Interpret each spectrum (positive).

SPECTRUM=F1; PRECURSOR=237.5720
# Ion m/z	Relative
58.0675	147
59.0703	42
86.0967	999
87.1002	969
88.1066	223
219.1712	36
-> No confident match or formula. Retention 41 s.

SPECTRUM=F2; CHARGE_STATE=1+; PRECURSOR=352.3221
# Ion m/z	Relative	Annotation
55.0558	16
71.0871	20
81.0704	42	C6H9+
83.0876	18
95.0868	72
101.0620	16
109.1013	20
111.1148	18
121.1006	23
123.1161	31	C9H15+
131.0852	13
137.1285	16
149.0212	19
153.0905	14
161.1305	17
173.1329	23
183.0477	21
187.1566	24
198.1245	16
203.1293	19
223.1209	14
223.1652	14
225.1177	14
231.9220	21
269.1638	28
279.0918	24
299.2688	57
307.2997	81	C21H39O+
310.1464	14
310.1715	20
310.2036	20
317.2828	106	C22H37O+
334.3091	78	C22H40NO+
335.1878	14
335.2924	629	C22H39O2+
352.3206	999	C22H42NO2+ precursor
-> Ion formula C22H42NO2+; adduct and structure open. (p = 0.99). Retention 145 s.

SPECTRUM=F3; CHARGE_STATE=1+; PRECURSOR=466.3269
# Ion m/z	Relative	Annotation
155.0096	14	C3H8O5P+
198.0500	6
294.3151	285	C20H40N+
312.3245	135	C20H42NO+
312.3688	7
343.9944	6
374.2842	6
392.2795	13
392.2988	22
423.2908	13
448.3168	105	C23H47NO5P+
449.1454	7
466.3279	999	C23H49NO6P+ precursor
-> C23H49NO6P+; most likely C23H48NO6P as [M+H]+. No structure assigned. (p = 0.98). Retention 173 s.

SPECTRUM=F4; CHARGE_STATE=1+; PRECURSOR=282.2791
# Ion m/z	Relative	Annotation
55.0567	29
57.0721	25
67.0570	10
69.0712	46
71.0877	11
81.0707	22	C6H9+
83.0868	42
86.0610	9	C4H8NO+
93.0706	16	C7H9+
95.0868	26
97.0654	12	C6H9O+
97.1010	32	C7H13+
107.0871	12
109.1027	17
111.0809	19	C7H11O+
111.1177	21	C8H15+
114.0907	24	C6H12NO+
121.1011	27	C9H13+
123.1160	15	C9H15+
125.0957	18	C8H13O+
128.1066	15	C7H14NO+
135.1176	37	C10H15+
139.1102	21
149.1310	31
153.1286	10
156.1382	12	C9H18NO+
163.1478	19
177.1611	17
180.9803	12
184.1678	10
191.1784	15
226.2182	10
240.2700	12
247.2419	157	C18H31+
265.2510	148	C18H33O+
282.2794	999	C18H36NO+ precursor
-> C18H36NO+; most likely C18H35NO as [M+H]+. No structure assigned. (p = 0.90). Retention 159 s.

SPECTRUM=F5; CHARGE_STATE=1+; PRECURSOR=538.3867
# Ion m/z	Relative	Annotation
104.1075	31	C5H14NO+
125.0009	7
184.0731	162	C5H15NO4P+
256.9622	5
258.1066	5
283.2635	113	C18H35O2+
355.3146	8
520.3757	72	C27H55NO6P+
521.4008	29
536.6778	6
538.3856	999	C27H57NO7P+ precursor
-> Lipid: LPC 19:0 (C27H56NO7P, [M+H]+). The spectrum gives chain length, not branching or attachment site. Retention 168 s.

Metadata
Sample origin: Homo sapiens
Run details: material: plasma
Study: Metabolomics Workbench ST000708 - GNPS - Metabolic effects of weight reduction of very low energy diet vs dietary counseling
